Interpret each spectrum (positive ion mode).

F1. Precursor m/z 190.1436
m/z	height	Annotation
70.065	0.162	C4H8N+ loss of C5H12O3
72.081	0.056	C4H10N+ loss of C5H10O3
84.081	0.165	C5H10N+ loss of C4H10O3
85.065	0.057	C5H9O+ loss of C4H11NO2
86.096	0.070	C5H12N+ loss of C4H8O3
102.092	0.054	C5H12NO+ loss of C4H8O2
126.091	0.059	C7H12NO+ loss of C2H8O2
126.128	0.252	C8H16N+ loss of CH2O2 + H2O
131.049	0.044
144.102	0.159	C7H14NO2+ loss of C2H6O
144.138	1.000	C8H18NO+ loss of CH2O2
162.091	0.044
172.133	0.072	C9H18NO2+ loss of H2O
190.144	0.277	precursor
ID: Likely formula C9H19NO3 ([M+H]+, ion C9H20NO3+). Class: Carboxylic acids and derivatives. Confidence 0.96. RT = 29 s.
Chance of each structure for C9H19NO3 [M+H]+: 2-(2-hydroxypropylamino)-3-methylpentanoic acid, CCC(C)C(NCC(C)O)C(=O)O: 0.18; 2-(2-hydroxypropylamino)hexanoic acid, CCCCC(NCC(C)O)C(=O)O: 0.13; 2-(2-hydroxypropylamino)-4-methylpentanoic acid, CC(C)CC(NCC(C)O)C(=O)O: 0.04; other: 0.65

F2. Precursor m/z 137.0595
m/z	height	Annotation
68.997	0.019	C3HO2+ loss of C5H8
79.054	0.057	C6H7+ loss of C2H2O2
81.070	0.124	C6H9+ loss of C2O2
91.054	0.243	C7H7+ loss of CH2O2
94.041	0.022
95.061	0.031
96.044	0.031
109.065	0.149	C7H9O+ loss of CO
110.060	0.019
114.971	0.029
119.049	0.086	C8H7O+ loss of H2O
122.036	0.167	C7H6O2+•
132.959	0.018
137.060	1.000	precursor
ID: Ion formula C8H9O2+; adduct and structure open. Confidence 1.00. RT = 30 s

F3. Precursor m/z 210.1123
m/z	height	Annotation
110.060	0.120	C6H8NO+ loss of C5H8O2
124.076	0.056	C7H10NO+ loss of C4H6O2
137.060	0.055	C8H9O2+ loss of C3H7NO
137.107	0.031
149.060	0.038
164.071	0.054	C9H10NO2+ loss of C2H6O
164.107	1.000	C10H14NO+ loss of CH2O2
167.070	0.057	C9H11O3+ loss of C2H5N
177.055	0.107
192.101	0.046	C11H14NO2+ loss of H2O
210.112	0.531	precursor
ID: Ion formula C11H16NO3+; adduct and structure open. Confidence 0.99. RT = 31 s

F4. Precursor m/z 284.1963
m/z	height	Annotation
84.081	0.051	C5H10N+
177.139	0.215	C11H17N2+ loss of C3H9NO3
189.139	0.066	C12H17N2+ loss of C2H9NO3
194.166	0.086	C11H20N3+ loss of C3H6O3
203.154	0.064	C13H19N2+ loss of CH7NO3
218.165	0.062	C13H20N3+ loss of CH6O3
230.165	0.205	C14H20N3+ loss of 3 H2O
231.149	0.168	C14H19N2O+ loss of 2 H2O + NH3
248.176	0.140	C14H22N3O+ loss of 2 H2O
249.159	0.088	C14H21N2O2+ loss of H2O + NH3
250.253	0.047
266.186	0.059	C14H24N3O2+ loss of H2O
267.169	0.327	C14H23N2O3+ loss of NH3
284.197	1.000	precursor
ID: Ion formula probably C14H26N3O3+. Confidence 0.69. RT = 32 s

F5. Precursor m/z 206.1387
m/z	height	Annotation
58.066	0.162	C3H8N+ loss of C6H12O4
69.070	0.036	C5H9+ loss of C4H11NO4
74.024	0.124	C2H4NO2+ loss of C7H16O2
76.076	1.000	C3H10NO+ loss of C6H10O3
81.034	0.035
85.065	0.072	C5H9O+ loss of C4H11NO3
95.049	0.039	C6H7O+ loss of C3H13NO3
102.055	0.234	C4H8NO2+ (*C(=O)NCCCO)
103.075	0.061	C5H11O2+ (*C(O)C(C)(C)CO)
116.053	0.048
120.080	0.032
170.117	0.128	C9H16NO2+ loss of 2 H2O
188.128	0.457	C9H18NO3+ loss of H2O
206.138	0.660	precursor
ID: [M+H]+, C9H19NO4, CC(C)(CO)C(O)C(=O)NCCCO, Dexpanthenol [level 2]. Class: Lipids and lipid-like molecules > Fatty Acyls. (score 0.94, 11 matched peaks). RT = 32 s

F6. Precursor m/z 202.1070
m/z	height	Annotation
72.045	0.182	C3H6NO+ loss of C6H10O3
85.065	0.097	C5H9O+ loss of C4H7NO3
86.096	0.331	C5H12N+ loss of C4H4O4
98.024	0.196	C4H4NO2+ loss of C5H12O2
116.034	0.117	C4H6NO3+ loss of C5H10O
124.075	0.202	C7H10NO+ loss of C2H6O3
132.102	0.089	C6H14NO2+ loss of C3H2O2
138.091	0.301	C8H12NO+ loss of CH2O2 + H2O
142.086	0.281	C7H12NO2+ loss of C2H4O2
156.102	0.199	C8H14NO2+ loss of CH2O2
156.138	0.287
173.129	0.099
184.097	0.304	C9H14NO3+ loss of H2O
202.107	1.000	precursor
ID: Ion formula C9H16NO4+; adduct and structure open. Confidence 1.00. RT = 33 s

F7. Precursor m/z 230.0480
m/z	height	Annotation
58.995	0.071	C2H3S+ loss of C7H9NO4
70.065	0.035
83.013	0.048	C4H3O2+ loss of C5H9NO2S
86.990	0.041	C3H3OS+ loss of C6H9NO3
100.021	0.055	C4H6NS+ loss of C5H6O4
115.021	0.161	C5H7OS+ loss of C4H5NO3
126.055	0.312	C6H8NO2+ loss of C3H4O2S
138.037	0.036
140.070	0.084	C7H10NO2+ loss of C2H2O2S
156.048	0.097	C7H10NOS+ loss of C2H2O3
166.032	0.059	C8H8NOS+ loss of CH2O2 + H2O
184.043	1.000	C8H10NO2S+ loss of CH2O2
202.053	0.039
230.048	0.728	precursor
ID: Likely formula C9H11NO4S ([M+H]+, ion C9H12NO4S+). Class: Carboxylic acids and derivatives. Confidence 0.77. RT = 34 s.
Chance of each structure for C9H11NO4S [M+H]+: CC1=C(C)C(=O)N(C(CS)C(=O)O)C1=O (in silico): 0.07; CC1=C(O)C(=O)C2(C)SCC(C(=O)O)N12: 0.05; other: 0.88

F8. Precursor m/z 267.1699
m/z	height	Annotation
57.070	0.015	C4H9+
57.907	0.011
62.007	0.012
69.058	0.013
84.081	0.013	C5H10N+ loss of C9H13NO3
85.065	0.091	C5H9O+ loss of C9H14N2O2
124.097	0.014
136.062	0.018
137.107	0.165	C8H13N2+ loss of C6H10O3
148.018	0.014
221.165	0.304	C13H21N2O+ loss of CH2O2
250.142	0.014
256.860	0.014
267.170	1.000	precursor
ID: Ion formula C14H23N2O3+; adduct and structure open. Confidence 0.99. RT = 34 s

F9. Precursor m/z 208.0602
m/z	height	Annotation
87.044	0.041	C4H7O2+ loss of C6H3NO2
122.096	0.046
149.060	0.050	C9H9O2+ loss of CHNO2
162.055	1.000	C9H8NO2+ loss of CH2O2
190.049	0.038
ID: Likely formula C10H9NO4 ([M+H]+, ion C10H10NO4+). Confidence 0.89. RT = 37 s

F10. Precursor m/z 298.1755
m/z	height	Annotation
81.045	0.206	C4H5N2+
107.060	0.156	C6H7N2+ loss of C8H17NO4
108.081	0.043	C7H10N+ loss of C7H14N2O4
111.145	0.040
124.087	0.168	C6H10N3+ loss of C8H14O4
125.071	0.253	C6H9N2O+ loss of C8H15NO3
129.148	0.043
142.098	0.191	C6H12N3O+ loss of C8H12O3
231.120	0.051
262.155	0.153	C14H20N3O2+ loss of 2 H2O
280.165	1.000	C14H22N3O3+ loss of H2O
298.175	0.501	precursor
ID: Likely formula C14H23N3O4 ([M+H]+, ion C14H24N3O4+). Confidence 0.83. RT = 39 s.
Chance of each structure for C14H23N3O4 [M+H]+: O=C(O)CCCCCCC(=O)NC(CO)Cc1cnc[nH]1 (in silico): 0.17; other: 0.83

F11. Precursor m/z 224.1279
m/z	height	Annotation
59.924	0.054
77.967	0.058
81.882	0.057
84.106	0.077
92.110	0.058
105.070	0.065	C8H9+ loss of C4H9NO3
120.081	0.132	C8H10N+ loss of C4H8O3
144.085	0.079
160.112	0.900	C11H14N+ loss of CH2O2 + H2O
178.123	1.000	C11H16NO+ loss of CH2O2
197.187	0.069
197.869	0.065
206.117	0.078	C12H16NO2+ loss of H2O
224.127	0.507	precursor
ID: Ion formula C12H18NO3+; adduct and structure open. Class: Carboxylic acids and derivatives. Confidence 1.00. RT = 41 s

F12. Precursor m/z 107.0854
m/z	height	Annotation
53.039	0.043	C4H5+ loss of C4H6
65.039	0.056	C5H5+ loss of C3H6
67.055	0.046	C5H7+ loss of C3H4
71.929	0.144
72.937	0.037
79.054	0.490	C6H7+ loss of C2H4
89.940	0.060
90.948	0.032
91.054	1.000	C7H7+ loss of CH4
95.049	0.040
97.008	0.564
105.070	0.384
107.086	0.874	precursor
ID: Ion formula C8H11+; adduct and structure open. Confidence 1.00. RT = 51 s.
Chance of each structure for C8H12O [M+H-H2O]+: 2,5-dimethylcyclohexa-2,4-dien-1-ol, CC1=CC=C(C)C(O)C1: 0.07; 1,5-dimethylcyclohexa-2,4-dien-1-ol, CC1=CC=CC(C)(O)C1: 0.06; 1,4-dimethylcyclohexa-2,4-dien-1-ol, CC1=CCC(C)(O)C=C1: 0.05; other: 0.82

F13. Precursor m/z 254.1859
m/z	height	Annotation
95.060	1.000	C5H7N2+ loss of C8H17NO2
112.087	0.830	C5H10N3+ loss of C8H14O2
115.864	0.060
116.881	0.063
218.166	0.086	C13H20N3+ loss of 2 H2O
236.176	0.525	C13H22N3O+ loss of H2O
254.185	0.812	precursor
ID: Likely formula C13H23N3O2 ([M+H]+, ion C13H24N3O2+). Class: Fatty Acyls. Confidence 0.97. RT = 59 s.
Chance of each structure for C13H23N3O2 [M+H]+: CCCCCC(O)CC(=O)NCCc1cnc[nH]1 (in silico): 0.14; other: 0.86

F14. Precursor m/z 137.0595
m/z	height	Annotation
55.018	0.155	C3H3O+ loss of C5H6O
56.965	0.042
79.054	0.203	C6H7+ loss of C2H2O2
81.070	0.459	C6H9+ loss of C2O2
91.054	0.064	C7H7+ loss of CH2O2
109.065	0.159	C7H9O+ loss of CO
114.971	0.245
122.037	0.068	C7H6O2+•
137.060	1.000	precursor
ID: Ion formula C8H9O2+; adduct and structure open. Confidence 1.00. RT = 60 s

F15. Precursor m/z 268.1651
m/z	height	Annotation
95.060	1.000	C5H7N2+ loss of C8H15NO3
112.087	0.298	C5H10N3+ loss of C8H12O3
187.909	0.058
250.154	0.208	C13H20N3O2+ loss of H2O
268.165	0.559	precursor
ID: Likely formula C13H21N3O3 ([M+H]+, ion C13H22N3O3+). Class: Fatty Acyls. Confidence 0.99. RT = 65 s.
Chance of each structure for C13H21N3O3 [M+H]+: O=C(O)CCCCCCC(=O)NCCc1cnc[nH]1 (in silico): 0.18; other: 0.82

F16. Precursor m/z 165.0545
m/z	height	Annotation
81.070	0.045	C6H9+ loss of C3O3
109.065	0.044	C7H9O+ loss of C2O2
119.085	0.033
123.044	0.303	C7H7O2+ loss of C2H2O
137.060	1.000	C8H9O2+ loss of CO
138.063	0.040
142.967	0.197
147.043	0.031
165.054	0.680	precursor
ID: Ion formula C9H9O3+; adduct and structure open. Confidence 0.97. RT = 68 s

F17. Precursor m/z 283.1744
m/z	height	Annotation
89.060	1.000	C4H9O2+ (*CCOCCO)
133.086	0.353	C6H13O3+ (*CCOCCOCCO)
160.032	0.079
265.020	0.115
283.172	0.075	precursor
ID: Hexaethylene glycol, OCCOCCOCCOCCOCCOCCO; C12H26O7, [M+H]+. No standard was run. Class: Organooxygen compounds. Confidence 0.91. RT = 99 s.
Chance of each structure for C12H26O7 [M+H]+: Hexaethylene glycol, OCCOCCOCCOCCOCCOCCO: 0.91; other: 0.09

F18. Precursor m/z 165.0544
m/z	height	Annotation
50.934	0.041
84.956	0.048
91.054	0.075	C7H7+ loss of C2H2O3
95.086	0.083
109.065	0.071	C7H9O+ loss of C2O2
119.049	0.324	C8H7O+ loss of CH2O2
119.086	0.249
123.081	0.275
137.060	0.210	C8H9O2+ loss of CO
137.096	0.368
142.967	0.316
147.044	1.000	C9H7O2+ loss of H2O
147.080	0.245
165.054	0.133	precursor
ID: Ion formula C9H9O3+; adduct and structure open. Confidence 1.00. RT = 99 s

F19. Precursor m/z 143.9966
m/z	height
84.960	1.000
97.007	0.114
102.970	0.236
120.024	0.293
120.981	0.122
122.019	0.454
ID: Unassigned. RT = 109 s

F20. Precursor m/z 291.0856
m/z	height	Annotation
119.049	0.038	C8H7O+ loss of C7H8O5
123.044	0.485	C7H7O2+ loss of C8H8O4
139.039	1.000	C7H7O3+ loss of C8H8O3
147.044	0.181	C9H7O2+ loss of C6H8O4
161.060	0.049	C10H9O2+ loss of C5H6O4
165.054	0.181	C9H9O3+ loss of C6H6O3
179.070	0.038	C10H11O3+ loss of C5H4O3
207.065	0.079	C11H11O4+ loss of C4H4O2
291.087	0.043	precursor
ID: Neutral formula C15H14O6 ([M+H]+); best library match epicatechin, SMILES Oc1cc(O)c2c(c1)OC(c1ccc(O)c(O)c1)C(O)C2. The spectrum does not separate it from 3`,4,4`,5,7-Pentahydroxyflavan (Oc1cc(O)c2c(c1)OC(c1ccc(O)c(O)c1)CC2O). Class: Flavonoids. RT = 110 s

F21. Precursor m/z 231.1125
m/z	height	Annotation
66.923	0.056
74.024	0.059	C2H4NO2+ loss of C11H11N
78.969	0.054
84.960	0.109
130.065	0.333	C9H8N+ indolylmethyl (quinolinium)
144.081	0.109	C10H10N+ loss of C3H5NO2
146.060	0.233	C9H8NO+ loss of C4H7NO
154.065	0.091	C11H8N+ loss of C2H7NO2
158.096	1.000	C11H12N+ loss of C2H3NO2
168.081	0.227	C12H10N+ loss of CH5NO2
188.070	0.561	C11H10NO2+ loss of C2H5N
192.911	0.098
198.076	0.055
214.086	0.080	C13H12NO2+ loss of NH3
ID: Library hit: Tetrahydroharman-3-carboxylic acid; C13H14N2O2; [M+H]+; CC1NC(C(=O)O)Cc2c1[nH]c1ccccc21. (Alkaloids and derivatives / Harmala alkaloids). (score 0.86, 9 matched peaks). RT = 111 s

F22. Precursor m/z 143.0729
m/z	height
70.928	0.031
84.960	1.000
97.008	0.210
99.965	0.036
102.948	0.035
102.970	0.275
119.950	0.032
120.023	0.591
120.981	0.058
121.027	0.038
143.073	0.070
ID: Not annotated. RT = 112 s

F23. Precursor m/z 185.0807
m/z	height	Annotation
110.036	0.113	C6H6O2+•
114.112	0.042
125.059	0.484	C7H9O2+ loss of C2H4O2
139.039	0.059	C7H7O3+ loss of C2H6O
153.055	1.000	C8H9O3+ loss of CH4O
154.063	0.291	C8H10O3+•
168.081	0.128
185.081	0.333	precursor
ID: Level 2: 3,4,5-Trimethoxyphenol | C9H12O4 | [M+H]+ | COc1cc(O)cc(OC)c1OC. Class: Benzenoids > Phenols. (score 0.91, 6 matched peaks). RT = 113 s

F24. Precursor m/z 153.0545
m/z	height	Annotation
70.942	0.066
95.013	0.083	C5H3O2+ loss of C3H6O
110.036	0.395	C6H6O2+•
111.044	0.075	C6H7O2+ loss of C2H2O
111.968	0.112
125.060	1.000	C7H9O2+ loss of CO
129.979	0.035
139.039	0.211	C7H7O3+ loss of CH2
153.055	0.411	precursor
ID: Ion formula C8H9O3+; adduct and structure open. May be an in-source fragment. Confidence 1.00. RT = 117 s

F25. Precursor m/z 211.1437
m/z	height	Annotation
50.923	0.037
116.071	0.048	C5H10NO2+ loss of C6H9N
128.827	0.056
150.090	0.051	C9H12NO+ loss of C2H7NO
165.139	0.053	C10H17N2+ loss of CH2O2
166.124	0.059	C10H16NO+ loss of CH3NO
170.822	0.040
193.133	1.000	C11H17N2O+ loss of H2O
211.144	0.819	precursor
ID: Likely formula C11H18N2O2 ([M+H]+, ion C11H19N2O2+). Confidence 0.93. RT = 118 s

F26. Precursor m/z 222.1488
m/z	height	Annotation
87.044	0.479	C4H7O2+ loss of C9H13N
101.117	0.045
136.112	1.000	C9H14N+ loss of C4H6O2
163.074	0.061
222.148	0.892	precursor
ID: Ion formula C13H20NO2+; adduct and structure open. Confidence 0.99. RT = 119 s

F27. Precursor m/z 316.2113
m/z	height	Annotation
62.060	0.038
81.070	0.037
102.091	1.000	C5H12NO+
115.039	0.032
123.117	0.198	C9H15+ loss of C7H15NO5
128.107	0.031
316.212	0.394	precursor
ID: Likely formula C16H29NO5 ([M+H]+, ion C16H30NO5+). Class: Fatty Acyls. Confidence 0.91. RT = 120 s.
Chance of each structure for C16H29NO5 [M+H]+: COC(=O)CCC(=O)OCCN1C(C)(C)CC(O)CC1(C)C: 0.11; CC1(C)CC(OC(=O)CCCC(=O)O)CC(C)(C)N1CCO (in silico): 0.03; COC(=O)CCC(=O)OC1CC(C)(C)N(CCO)C(C)(C)C1 (in silico): 0.03; other: 0.83

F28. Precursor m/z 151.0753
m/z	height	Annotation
55.018	0.082	C3H3O+ loss of C6H8O
67.055	0.097	C5H7+ loss of C4H4O2
79.054	0.058	C6H7+ loss of C3H4O2
81.070	0.073	C6H9+ loss of C3H2O2
95.086	0.123	C7H11+ loss of C2O2
105.070	0.262	C8H9+ loss of CH2O2
123.044	0.077	C7H7O2+ loss of C2H4
123.080	1.000	C8H11O+ loss of CO
124.075	0.050
133.065	0.072	C9H9O+ loss of H2O
151.076	0.386	precursor
ID: Ion formula C9H11O2+; adduct and structure open. May be an in-source fragment. Confidence 1.00. RT = 128 s

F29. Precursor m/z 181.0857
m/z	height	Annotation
85.029	0.193	C4H5O2+ loss of C6H8O
93.070	0.155	C7H9+ loss of C3H4O3
95.049	0.480	C6H7O+ loss of C4H6O2
98.060	0.138
99.044	0.605	C5H7O2+ loss of C5H6O
107.085	0.148	C8H11+ loss of C2H2O3
111.080	0.161	C7H11O+ loss of C3H2O2
121.065	0.239	C8H9O+ loss of C2H4O2
135.080	0.883	C9H11O+ loss of CH2O2
139.982	0.124
140.952	0.178
163.076	0.861	C10H11O2+ loss of H2O
171.065	0.170
181.085	1.000	precursor
ID: Ion formula C10H13O3+; adduct and structure open. Confidence 1.00. RT = 129 s

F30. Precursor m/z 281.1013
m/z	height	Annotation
81.034	0.897	C5H5O+
191.070	0.366	C11H11O3+ loss of C3H6O3
192.078	0.181	C11H12O3+•
195.102	0.194	C11H15O3+ loss of C3H2O3
204.078	0.179	C12H12O3+•
206.057	0.248	C11H10O4+•
207.101	0.192	C12H15O3+ loss of C2H2O3
209.081	0.186	C11H13O4+ loss of C3H4O2
220.073	0.293	C12H12O4+•
221.081	0.870	C12H13O4+ loss of C2H4O2
235.096	0.391	C13H15O4+ loss of CH2O2
250.083	0.170	C13H14O5+•
263.091	1.000	C14H15O5+ loss of H2O
281.101	0.353	precursor
ID: Ion formula C14H17O6+; adduct and structure open. Confidence 0.99. RT = 130 s

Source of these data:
Organism: Homo sapiens
MS platform: Q Exactive
Time: visit 1
Extract: ethanol-water (9:1)
Material: stool
Method: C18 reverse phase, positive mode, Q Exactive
Treatment: sleep restriction/sleep loss
Data set: ONR Primary - Stool
Tags: metabolomics, GNPS, Humans, Sleep
